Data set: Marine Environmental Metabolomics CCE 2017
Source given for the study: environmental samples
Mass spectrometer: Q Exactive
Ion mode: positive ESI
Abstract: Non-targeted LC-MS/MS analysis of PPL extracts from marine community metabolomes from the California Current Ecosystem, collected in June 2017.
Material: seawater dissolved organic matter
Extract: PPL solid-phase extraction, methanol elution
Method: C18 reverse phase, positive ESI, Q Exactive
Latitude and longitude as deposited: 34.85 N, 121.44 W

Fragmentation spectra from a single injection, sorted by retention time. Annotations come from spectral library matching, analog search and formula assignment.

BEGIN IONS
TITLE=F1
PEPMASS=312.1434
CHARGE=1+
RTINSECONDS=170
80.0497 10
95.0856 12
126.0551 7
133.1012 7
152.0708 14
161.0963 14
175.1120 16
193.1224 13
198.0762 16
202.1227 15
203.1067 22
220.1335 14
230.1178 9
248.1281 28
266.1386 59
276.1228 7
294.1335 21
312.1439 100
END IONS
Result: Neutral formula C15H21NO6 ([M+H]+); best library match 3-Pyrrolidineacetic acid, 2-carboxy-4-[(1Z,3E,5R)-5-carboxy-1-methyl-1,3-hexadien-1-yl]-, (2S,3S,4S)-, SMILES C1(C(C)=CC=CC(C)C(=O)O)CNC(C(=O)O)C1CC(=O)O. Class: Organic acids and derivatives / Carboxylic acids and derivatives.
Fragment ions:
80.0497 C5H6N+
95.0856 C7H11+
126.0551 C6H8NO2+
152.0708 C8H10NO2+
161.0963 C11H13O+
175.1120 C12H15O+
193.1224 C12H17O2+
198.0762 C9H12NO4+
202.1227 C13H16NO+
203.1067 C13H15O2+
220.1335 C13H18NO2+
230.1178 C14H16NO2+
248.1281 C14H18NO3+
266.1386 C14H20NO4+
276.1228 C15H18NO4+
294.1335 C15H20NO5+
312.1439 precursor

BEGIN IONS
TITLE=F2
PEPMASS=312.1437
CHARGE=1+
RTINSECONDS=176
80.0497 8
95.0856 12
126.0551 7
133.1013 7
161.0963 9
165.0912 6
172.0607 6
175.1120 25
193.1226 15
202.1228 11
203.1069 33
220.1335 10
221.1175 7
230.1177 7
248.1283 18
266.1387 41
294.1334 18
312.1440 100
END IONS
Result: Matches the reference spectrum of 3-Pyrrolidineacetic acid, 2-carboxy-4-[(1Z,3E,5R)-5-carboxy-1-methyl-1,3-hexadien-1-yl]-, (2S,3S,4S)-. Formula C15H21NO6, ion [M+H]+, structure CC(=CC=CC(C)C(=O)O)C1CNC(C(=O)O)C1CC(=O)O. (Carboxylic acids and derivatives).
Fragment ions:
80.0497 C5H6N+
95.0856 C7H11+
126.0551 C6H8NO2+
161.0963 C11H13O+
165.0912 C10H13O2+
172.0607 C7H10NO4+ from *C1CNC(C(=O)O)C1CC(=O)O
175.1120 C12H15O+
193.1226 C12H17O2+
202.1228 C13H16NO+
203.1069 C13H15O2+
220.1335 C13H18NO2+
221.1175 C13H17O3+
230.1177 C14H16NO2+
248.1283 C14H18NO3+
266.1387 C14H20NO4+
294.1334 C15H20NO5+
312.1440 precursor

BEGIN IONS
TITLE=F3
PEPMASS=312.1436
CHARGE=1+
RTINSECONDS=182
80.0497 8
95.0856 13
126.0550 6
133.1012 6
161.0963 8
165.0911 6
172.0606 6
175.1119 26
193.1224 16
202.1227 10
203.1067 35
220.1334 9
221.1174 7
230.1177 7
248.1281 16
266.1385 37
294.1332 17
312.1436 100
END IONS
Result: Neutral formula C15H21NO6 ([M+H]+); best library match 3-Pyrrolidineacetic acid, 2-carboxy-4-[(1Z,3E,5R)-5-carboxy-1-methyl-1,3-hexadien-1-yl]-, (2S,3S,4S)-, SMILES CC(=CC=CC(C)C(=O)O)C1CNC(C(=O)O)C1CC(=O)O. Class: Organic acids and derivatives > Carboxylic acids and derivatives.
Fragment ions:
80.0497 C5H6N+
95.0856 C7H11+
126.0550 C6H8NO2+
161.0963 C11H13O+
165.0911 C10H13O2+
172.0606 C7H10NO4+ from *C1CNC(C(=O)O)C1CC(=O)O
175.1119 C12H15O+
193.1224 C12H17O2+
202.1227 C13H16NO+
203.1067 C13H15O2+
220.1334 C13H18NO2+
221.1174 C13H17O3+
230.1177 C14H16NO2+
248.1281 C14H18NO3+
266.1385 C14H20NO4+
294.1332 C15H20NO5+
312.1436 precursor

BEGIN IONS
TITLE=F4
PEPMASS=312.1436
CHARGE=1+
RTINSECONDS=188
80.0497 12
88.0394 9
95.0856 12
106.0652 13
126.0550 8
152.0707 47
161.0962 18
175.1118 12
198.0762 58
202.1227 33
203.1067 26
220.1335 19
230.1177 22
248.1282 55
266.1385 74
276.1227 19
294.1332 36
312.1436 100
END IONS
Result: Level 3: C15H21NO6 | [M+H]+ | 3-Pyrrolidineacetic acid, 2-carboxy-4-[(1Z,3E,5R)-5-carboxy-1-methyl-1,3-hexadien-1-yl]-, (2S,3S,4S)- or isomer | CC(=CC=CC(C)C(=O)O)C1CNC(C(=O)O)C1CC(=O)O. Class: Carboxylic acids and derivatives.
Fragment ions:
80.0497 C5H6N+
88.0394 C3H6NO2+
95.0856 C7H11+
106.0652 C7H8N+
126.0550 C6H8NO2+
152.0707 C8H10NO2+
161.0962 C11H13O+
175.1118 C12H15O+
198.0762 C9H12NO4+
202.1227 C13H16NO+
203.1067 C13H15O2+
220.1335 C13H18NO2+
230.1177 C14H16NO2+
248.1282 C14H18NO3+
266.1385 C14H20NO4+
276.1227 C15H18NO4+
294.1332 C15H20NO5+
312.1436 precursor

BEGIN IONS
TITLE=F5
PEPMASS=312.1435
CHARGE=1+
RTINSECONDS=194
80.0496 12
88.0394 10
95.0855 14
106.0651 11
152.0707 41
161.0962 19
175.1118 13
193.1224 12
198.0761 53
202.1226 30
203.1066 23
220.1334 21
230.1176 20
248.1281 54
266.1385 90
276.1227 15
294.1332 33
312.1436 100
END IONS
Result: Level 2: 3-Pyrrolidineacetic acid, 2-carboxy-4-[(1Z,3E,5R)-5-carboxy-1-methyl-1,3-hexadien-1-yl]-, (2S,3S,4S)- | C15H21NO6 | [M+H]+ | O=C(O)C1NCC(C(C)=CC=CC(C)C(=O)O)C1CC(=O)O. Class: Carboxylic acids and derivatives.
Fragment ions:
80.0496 C5H6N+
88.0394 C3H6NO2+
95.0855 C7H11+
106.0651 C7H8N+
152.0707 C8H10NO2+
161.0962 C11H13O+
175.1118 C12H15O+
193.1224 C12H17O2+
198.0761 C9H12NO4+
202.1226 C13H16NO+
203.1066 C13H15O2+
220.1334 C13H18NO2+
230.1176 C14H16NO2+
248.1281 C14H18NO3+
266.1385 C14H20NO4+
276.1227 C15H18NO4+
294.1332 C15H20NO5+
312.1436 precursor

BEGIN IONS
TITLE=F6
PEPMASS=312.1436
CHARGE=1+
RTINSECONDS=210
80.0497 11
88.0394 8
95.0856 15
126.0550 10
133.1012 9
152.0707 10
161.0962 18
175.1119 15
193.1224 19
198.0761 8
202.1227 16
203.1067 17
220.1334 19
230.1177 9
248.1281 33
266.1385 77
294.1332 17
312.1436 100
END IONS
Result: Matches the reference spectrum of 3-Pyrrolidineacetic acid, 2-carboxy-4-[(1Z,3E,5R)-5-carboxy-1-methyl-1,3-hexadien-1-yl]-, (2S,3S,4S)-. Formula C15H21NO6, ion [M+H]+, structure CC(=CC=CC(C)C(=O)O)C1CNC(C(=O)O)C1CC(=O)O. Compound class: Carboxylic acids and derivatives.
Fragment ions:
80.0497 C5H6N+
88.0394 C3H6NO2+
95.0856 C7H11+
126.0550 C6H8NO2+
152.0707 C8H10NO2+
161.0962 C11H13O+
175.1119 C12H15O+
193.1224 C12H17O2+
198.0761 C9H12NO4+
202.1227 C13H16NO+
203.1067 C13H15O2+
220.1334 C13H18NO2+
230.1177 C14H16NO2+
248.1281 C14H18NO3+
266.1385 C14H20NO4+
294.1332 C15H20NO5+
312.1436 precursor

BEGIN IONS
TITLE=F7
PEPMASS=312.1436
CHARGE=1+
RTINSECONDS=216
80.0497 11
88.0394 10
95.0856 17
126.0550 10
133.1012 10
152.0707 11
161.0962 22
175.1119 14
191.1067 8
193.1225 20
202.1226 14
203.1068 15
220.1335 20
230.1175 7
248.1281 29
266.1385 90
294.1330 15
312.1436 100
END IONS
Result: [M+H]+, C15H21NO6, CC(=CC=CC(C)C(=O)O)C1CNC(C(=O)O)C1CC(=O)O, 3-Pyrrolidineacetic acid, 2-carboxy-4-[(1Z,3E,5R)-5-carboxy-1-methyl-1,3-hexadien-1-yl]-, (2S,3S,4S)- [level 2]. Belongs to Organic acids and derivatives / Carboxylic acids and derivatives.
Fragment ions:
80.0497 C5H6N+
88.0394 C3H6NO2+
95.0856 C7H11+
126.0550 C6H8NO2+
152.0707 C8H10NO2+
161.0962 C11H13O+
175.1119 C12H15O+
191.1067 C12H15O2+
193.1225 C12H17O2+
202.1226 C13H16NO+
203.1068 C13H15O2+
220.1335 C13H18NO2+
230.1175 C14H16NO2+
248.1281 C14H18NO3+
266.1385 C14H20NO4+
294.1330 C15H20NO5+
312.1436 precursor

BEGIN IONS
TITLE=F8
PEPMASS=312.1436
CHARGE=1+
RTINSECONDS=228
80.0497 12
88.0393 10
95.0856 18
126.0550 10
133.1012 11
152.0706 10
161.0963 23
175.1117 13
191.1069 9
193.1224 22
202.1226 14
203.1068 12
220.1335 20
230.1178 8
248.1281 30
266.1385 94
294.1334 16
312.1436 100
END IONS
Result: C15H21NO6, seen as [M+H]+. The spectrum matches 3-Pyrrolidineacetic acid, 2-carboxy-4-[(1Z,3E,5R)-5-carboxy-1-methyl-1,3-hexadien-1-yl]-, (2S,3S,4S)-, CC(=CC=CC(C)C(=O)O)C1CNC(C(=O)O)C1CC(=O)O (MSI level 2). Compound class: Organic acids and derivatives / Carboxylic acids and derivatives.
Fragment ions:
80.0497 C5H6N+
88.0393 C3H6NO2+
95.0856 C7H11+
126.0550 C6H8NO2+
152.0706 C8H10NO2+
161.0963 C11H13O+
175.1117 C12H15O+
191.1069 C12H15O2+
193.1224 C12H17O2+
202.1226 C13H16NO+
203.1068 C13H15O2+
220.1335 C13H18NO2+
230.1178 C14H16NO2+
248.1281 C14H18NO3+
266.1385 C14H20NO4+
294.1334 C15H20NO5+
312.1436 precursor

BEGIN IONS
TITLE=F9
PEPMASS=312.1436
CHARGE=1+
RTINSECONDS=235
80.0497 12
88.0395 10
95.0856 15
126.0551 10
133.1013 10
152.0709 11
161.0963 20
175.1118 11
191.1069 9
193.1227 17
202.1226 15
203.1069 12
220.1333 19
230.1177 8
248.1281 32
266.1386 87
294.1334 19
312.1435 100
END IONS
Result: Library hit: 3-Pyrrolidineacetic acid, 2-carboxy-4-[(1Z,3E,5R)-5-carboxy-1-methyl-1,3-hexadien-1-yl]-, (2S,3S,4S)-; C15H21NO6; [M+H]+; CC(=CC=CC(C)C(=O)O)C1CNC(C(=O)O)C1CC(=O)O. (Organic acids and derivatives / Carboxylic acids and derivatives).
Fragment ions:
80.0497 C5H6N+
88.0395 C3H6NO2+
95.0856 C7H11+
126.0551 C6H8NO2+
152.0709 C8H10NO2+
161.0963 C11H13O+
175.1118 C12H15O+
191.1069 C12H15O2+
193.1227 C12H17O2+
202.1226 C13H16NO+
203.1069 C13H15O2+
220.1333 C13H18NO2+
230.1177 C14H16NO2+
248.1281 C14H18NO3+
266.1386 C14H20NO4+
294.1334 C15H20NO5+
312.1435 precursor

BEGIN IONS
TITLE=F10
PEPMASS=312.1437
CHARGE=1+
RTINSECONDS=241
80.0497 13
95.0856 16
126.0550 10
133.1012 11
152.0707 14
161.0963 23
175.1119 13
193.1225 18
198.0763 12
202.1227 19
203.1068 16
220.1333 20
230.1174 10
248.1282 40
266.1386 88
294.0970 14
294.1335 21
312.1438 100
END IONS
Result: Level 2: 3-Pyrrolidineacetic acid, 2-carboxy-4-[(1Z,3E,5R)-5-carboxy-1-methyl-1,3-hexadien-1-yl]-, (2S,3S,4S)- | C15H21NO6 | [M+H]+ | C1(CC(=O)O)C(C(C)=CC=CC(C)C(=O)O)CNC1C(=O)O. Class: Organic acids and derivatives / Carboxylic acids and derivatives.
Fragment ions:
80.0497 C5H6N+
95.0856 C7H11+
126.0550 C6H8NO2+
152.0707 C8H10NO2+
161.0963 C11H13O+
175.1119 C12H15O+
193.1225 C12H17O2+
198.0763 C9H12NO4+
202.1227 C13H16NO+
203.1068 C13H15O2+
220.1333 C13H18NO2+
230.1174 C14H16NO2+
248.1282 C14H18NO3+
266.1386 C14H20NO4+
294.1335 C15H20NO5+
312.1438 precursor

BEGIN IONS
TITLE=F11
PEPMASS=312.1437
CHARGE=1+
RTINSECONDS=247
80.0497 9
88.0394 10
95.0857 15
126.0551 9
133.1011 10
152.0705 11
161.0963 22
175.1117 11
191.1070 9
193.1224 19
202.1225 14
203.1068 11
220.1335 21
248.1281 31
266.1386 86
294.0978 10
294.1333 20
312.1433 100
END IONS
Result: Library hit: 3-Pyrrolidineacetic acid, 2-carboxy-4-[(1Z,3E,5R)-5-carboxy-1-methyl-1,3-hexadien-1-yl]-, (2S,3S,4S)-; C15H21NO6; [M+H]+; CC(=CC=CC(C)C(=O)O)C1CNC(C(=O)O)C1CC(=O)O. No standard was run, so an isomer is possible. Class: Carboxylic acids and derivatives.
Fragment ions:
80.0497 C5H6N+
88.0394 C3H6NO2+
95.0857 C7H11+
126.0551 C6H8NO2+
152.0705 C8H10NO2+
161.0963 C11H13O+
175.1117 C12H15O+
191.1070 C12H15O2+
193.1224 C12H17O2+
202.1225 C13H16NO+
203.1068 C13H15O2+
220.1335 C13H18NO2+
248.1281 C14H18NO3+
266.1386 C14H20NO4+
294.1333 C15H20NO5+
312.1433 precursor

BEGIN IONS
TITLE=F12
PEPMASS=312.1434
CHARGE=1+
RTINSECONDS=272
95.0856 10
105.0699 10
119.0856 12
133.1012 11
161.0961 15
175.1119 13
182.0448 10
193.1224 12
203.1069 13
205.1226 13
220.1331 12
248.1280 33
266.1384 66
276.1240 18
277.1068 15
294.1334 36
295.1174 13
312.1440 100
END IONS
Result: Level 3: C15H21NO6 | [M+H]+ | 3-Pyrrolidineacetic acid, 2-carboxy-4-[(1Z,3E,5R)-5-carboxy-1-methyl-1,3-hexadien-1-yl]-, (2S,3S,4S)- or isomer | CC(=CC=CC(C)C(=O)O)C1CNC(C(=O)O)C1CC(=O)O. Belongs to Organic acids and derivatives > Carboxylic acids and derivatives.
Fragment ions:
95.0856 C7H11+
105.0699 C8H9+
119.0856 C9H11+
161.0961 C11H13O+
175.1119 C12H15O+
193.1224 C12H17O2+
203.1069 C13H15O2+
220.1331 C13H18NO2+
248.1280 C14H18NO3+
266.1384 C14H20NO4+
276.1240 C15H18NO4+
294.1334 C15H20NO5+
312.1440 precursor

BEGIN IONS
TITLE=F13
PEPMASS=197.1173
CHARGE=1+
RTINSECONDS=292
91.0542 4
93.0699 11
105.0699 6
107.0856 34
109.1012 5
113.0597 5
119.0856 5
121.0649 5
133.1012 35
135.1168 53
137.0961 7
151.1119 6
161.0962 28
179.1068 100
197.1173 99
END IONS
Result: C11H16O3, seen as [M+H]+. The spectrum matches Loliolide, CC1(C)CC(O)CC2(C)OC(=O)C=C12 (MSI level 2). (Organoheterocyclic compounds / Benzofurans).
Fragment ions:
91.0542 C7H7+
93.0699 C7H9+
105.0699 C8H9+
107.0856 C8H11+
109.1012 C8H13+
113.0597 C6H9O2+
119.0856 C9H11+
121.0649 C8H9O+
135.1168 C10H15+
137.0961 C9H13O+
151.1119 C10H15O+
161.0962 C11H13O+
179.1068 C11H15O2+
197.1173 precursor

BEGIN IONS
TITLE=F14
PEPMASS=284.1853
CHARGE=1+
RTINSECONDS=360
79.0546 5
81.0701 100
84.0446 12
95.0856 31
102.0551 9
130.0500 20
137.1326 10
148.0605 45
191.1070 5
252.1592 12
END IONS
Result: [M]+, C15H26NO4, CC(C)=CCCC(C)=CC[NH2+]C(CCC(=O)O)C(=O)O, N-geranyl-L-glutamic acid [level 2]. Belongs to Carboxylic acids and derivatives.
Fragment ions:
79.0546 C6H7+
81.0701 C6H9+
84.0446 C4H6NO+
95.0856 C7H11+
102.0551 C4H8NO2+
130.0500 C5H8NO3+
137.1326 C10H17+ from *CC=C(C)CCC=C(C)C
148.0605 C5H10NO4+

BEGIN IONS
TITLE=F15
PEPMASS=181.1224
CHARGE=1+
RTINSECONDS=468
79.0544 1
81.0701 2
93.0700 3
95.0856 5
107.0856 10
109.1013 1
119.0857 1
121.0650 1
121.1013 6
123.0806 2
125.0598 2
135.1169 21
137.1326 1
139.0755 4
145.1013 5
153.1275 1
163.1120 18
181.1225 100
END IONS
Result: C11H16O2, seen as [M+H]+. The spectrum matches Dihydroactinidiolide, CC1(C)CCCC2(C)OC(=O)C=C12 (MSI level 2). Compound class: Benzofurans.
Fragment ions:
79.0544 C6H7+
81.0701 C6H9+
93.0700 C7H9+
95.0856 C7H11+
107.0856 C8H11+
109.1013 C8H13+
119.0857 C9H11+
121.0650 C8H9O+
121.1013 C9H13+
123.0806 C8H11O+
125.0598 C7H9O2+
135.1169 C10H15+
137.1326 C10H17+
139.0755 C8H11O2+
153.1275 C10H17O+
163.1120 C11H15O+
181.1225 precursor

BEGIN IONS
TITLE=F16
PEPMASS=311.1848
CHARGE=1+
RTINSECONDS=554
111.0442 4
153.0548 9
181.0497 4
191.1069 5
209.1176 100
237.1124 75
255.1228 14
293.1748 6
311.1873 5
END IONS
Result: C18H26NO2, seen as [M+Na]+. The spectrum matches pranolium, CC(C)[N+](C)(C)CC(O)COc1cccc2ccccc12 (MSI level 2). Class: Benzenoids > Naphthalenes.
Fragment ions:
111.0442 C6H7O2+
191.1069 C12H15O2+
209.1176 C13H16NNa+•
237.1124 C14H16NNaO+•
255.1228 C14H18NNaO2+•
311.1873 precursor

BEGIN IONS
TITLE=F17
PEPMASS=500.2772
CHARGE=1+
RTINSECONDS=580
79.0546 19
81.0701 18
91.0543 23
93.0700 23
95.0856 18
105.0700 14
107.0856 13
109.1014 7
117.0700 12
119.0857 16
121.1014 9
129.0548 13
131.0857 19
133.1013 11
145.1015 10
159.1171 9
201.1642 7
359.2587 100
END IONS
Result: Level 3: LPE 20:5 | C25H42NO7P | [M+H]+. Double-bond position and branching are not determined.
Fragment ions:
79.0546 C6H7+
81.0701 C6H9+
91.0543 C7H7+
93.0700 C7H9+
95.0856 C7H11+
105.0700 C8H9+
107.0856 C8H11+
109.1014 C8H13+
117.0700 C9H9+
119.0857 C9H11+
121.1014 C9H13+
129.0548 C6H9O3+
131.0857 C10H11+
159.1171 C12H15+
201.1642 C15H21+
359.2587 C23H35O3+

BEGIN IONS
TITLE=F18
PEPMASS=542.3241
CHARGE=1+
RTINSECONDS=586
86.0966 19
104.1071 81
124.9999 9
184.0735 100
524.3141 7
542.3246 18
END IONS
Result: Level 3: LPC 20:5 | C28H48NO7P | [M+H]+.
Fragment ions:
86.0966 C5H12N+
104.1071 C5H14NO+
124.9999 C2H6O4P+
184.0735 C5H15NO4P+
524.3141 C28H47NO6P+
542.3246 precursor

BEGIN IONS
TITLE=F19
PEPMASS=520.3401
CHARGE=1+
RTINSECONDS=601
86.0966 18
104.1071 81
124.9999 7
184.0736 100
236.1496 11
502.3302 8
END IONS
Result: LPC 18:2, C26H50NO7P, [M+H]+; lysophosphatidylcholine by its class-specific fragments. Double-bond position and branching are not determined.
Fragment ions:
86.0966 C5H12N+
104.1071 C5H14NO+
124.9999 C2H6O4P+
184.0736 C5H15NO4P+
502.3302 C26H49NO6P+

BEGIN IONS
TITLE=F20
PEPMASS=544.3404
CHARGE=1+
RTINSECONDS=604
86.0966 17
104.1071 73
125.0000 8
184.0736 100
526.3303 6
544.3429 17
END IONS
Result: Level 3: LPC 20:4 | C28H50NO7P | [M+H]+.
Fragment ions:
86.0966 C5H12N+
104.1071 C5H14NO+
125.0000 C2H6O4P+
184.0736 C5H15NO4P+
526.3303 C28H49NO6P+
544.3429 precursor
